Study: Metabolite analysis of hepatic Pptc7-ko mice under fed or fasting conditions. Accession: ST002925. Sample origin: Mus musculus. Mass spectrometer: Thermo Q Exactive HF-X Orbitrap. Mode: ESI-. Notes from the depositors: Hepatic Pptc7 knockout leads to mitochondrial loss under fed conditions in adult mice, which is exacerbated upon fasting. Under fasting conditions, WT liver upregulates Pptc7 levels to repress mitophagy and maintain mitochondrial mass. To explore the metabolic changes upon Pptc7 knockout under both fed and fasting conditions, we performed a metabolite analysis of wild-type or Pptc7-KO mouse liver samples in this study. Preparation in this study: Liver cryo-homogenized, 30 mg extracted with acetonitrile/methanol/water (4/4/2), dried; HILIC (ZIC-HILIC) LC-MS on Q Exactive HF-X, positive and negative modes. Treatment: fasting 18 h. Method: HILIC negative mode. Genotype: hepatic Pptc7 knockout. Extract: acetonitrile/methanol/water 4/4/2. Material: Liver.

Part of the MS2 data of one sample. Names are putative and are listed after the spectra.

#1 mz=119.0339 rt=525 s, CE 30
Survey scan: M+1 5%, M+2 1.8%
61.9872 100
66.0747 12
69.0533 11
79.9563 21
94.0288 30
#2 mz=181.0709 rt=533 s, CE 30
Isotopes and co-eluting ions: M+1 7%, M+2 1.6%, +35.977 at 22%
59.0127 18 C2H3O2-
71.0128 18 C3H3O2-
73.0284 8 C3H5O2-
85.0284 3 C4H5O2-
89.0234 22 C3H5O3-
101.0234 27 C4H5O3-
113.0234 4 C5H5O3-
119.0340 5 C4H7O4-
163.0604 5 C6H11O5-
181.0711 100 C6H13O6- precursor
#3 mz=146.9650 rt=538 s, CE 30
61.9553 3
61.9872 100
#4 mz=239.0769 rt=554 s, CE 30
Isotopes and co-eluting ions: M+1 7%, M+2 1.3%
59.0128 100 C2H3O2-
61.9873 5
71.0128 43 C3H3O2-
89.0234 88 C3H5O3-
101.0234 32 C4H5O3-
113.0233 21 C5H5O3-
119.0339 34 C4H7O4-
141.0159 4
179.0552 6
196.9780 6
#5 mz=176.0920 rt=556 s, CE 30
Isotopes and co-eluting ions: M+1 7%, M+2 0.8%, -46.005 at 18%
59.0127 100 C2H3O2-
#6 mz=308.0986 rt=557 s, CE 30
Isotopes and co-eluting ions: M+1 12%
61.9872 7
128.0344 100 C5H6NO3-
#7 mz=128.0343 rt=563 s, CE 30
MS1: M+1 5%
82.0288 2 C4H4NO-
84.0445 1 C4H6NO-
128.0344 100 C5H6NO3- precursor
#8 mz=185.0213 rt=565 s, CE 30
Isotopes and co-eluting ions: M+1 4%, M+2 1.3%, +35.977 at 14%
78.9579 15 O3P-
110.9842 100 CH4O4P-
152.9949 9 C3H6O5P-
185.0213 82 C4H10O6P- precursor
#9 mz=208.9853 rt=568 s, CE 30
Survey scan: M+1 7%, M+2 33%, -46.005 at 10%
57.0334 2
99.0077 11 C4H3O3-
111.0077 2
112.9870 20 C4HO4-
121.0285 6
142.9977 100 C5H3O5-
172.9572 3
173.0084 38 C6H5O6-
208.9852 3 C6H6ClO6- precursor
#10 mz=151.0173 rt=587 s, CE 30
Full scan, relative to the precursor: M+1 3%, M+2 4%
59.0128 1
79.9563 20
80.9641 9 HO3S-
87.0554 1 C3H7N2O-
94.9798 2 CH3O3S-
106.9798 13 C2H3O3S-
124.0064 3 C2H6NO3S-
151.0174 100 C3H7N2O3S- precursor
#11 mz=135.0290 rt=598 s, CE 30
59.0127 14 C2H3O2-
72.9920 12 C2HO3-
75.0077 100 C2H3O3-
89.0234 15 C3H5O3-
99.9247 8
109.9410 8
135.0289 95 C4H7O5- precursor
#12 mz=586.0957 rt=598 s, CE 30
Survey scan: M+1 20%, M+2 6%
78.9580 100 O3P-
96.9686 21 H2O4P-
158.9245 16
257.0430 8
272.9569 30
318.9986 87
328.0451 24
346.0555 47
408.0114 52
586.0957 21 C17H26N5O14P2- precursor

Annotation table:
1 (119.0339): Unassigned.
2 (181.0709): [M-H]- of C6H14O6. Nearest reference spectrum Mannitol, OCC(O)C(O)C(O)C(O)CO; the fit is partial, so an isomer is as likely. Compound class: Organic oxygen compounds / Organooxygen compounds.
3 (146.9650): Not annotated.
4 (239.0769): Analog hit: Mannitol | OCC(O)C(O)C(O)C(O)CO | [M-H]- | delta +58.0055 | +C2H2O2. Formula C8H16O8, [M-H]-. The formula is firmer than the structure.
5 (176.0920): Composition C7H14NO4-; not identified further.
6 (308.0986): Likely formula C11H19NO9 ([M-H]-, ion C11H18NO9-).
7 (128.0343): Composition C5H6NO3-; not identified further. Class: Carboxylic acids and derivatives.
8 (185.0213): Composition C4H10O6P-; not identified further. Class: Organic phosphoric acids and derivatives.
9 (208.9853): Composition C6H6ClO6-; not identified further.
10 (151.0173): Likely formula C3H8N2O3S ([M-H]-, ion C3H7N2O3S-). Class: Organic sulfonic acids and derivatives.
Candidates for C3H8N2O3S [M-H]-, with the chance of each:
  NC=NCCS(=O)(=O)O (in silico) (0.11)
  C=NNCCS(=O)(=O)O (in silico) (0.10)
  none of these (0.79)
11 (135.0290): Composition C4H7O5-; not identified further. Class: Organooxygen compounds.
12 (586.0957): Likely formula C17H27N5O14P2 ([M-H]-, ion C17H26N5O14P2-). Class: Purine nucleotides.
Candidates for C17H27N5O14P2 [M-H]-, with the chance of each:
  CCOC1OC(COP(=O)(O)OP(=O)(O)OCC2OC(n3cnc4c(N)ncnc43)C(O)C2O)C(O)C1O (0.09)
  CC1OC(COP(=O)(O)OP(=O)(O)OCC2OC(n3cnc4c(N)ncnc43)C(O)C2O)C(O)C(O)C1O (in silico) (0.07)
  Nc1ncnc2c1ncn2C1OC(COP(=O)(O)OP(=O)(O)OC2CC(CO)C(O)C(O)C2O)C(O)C1O (0.04)
  none of these (0.80)
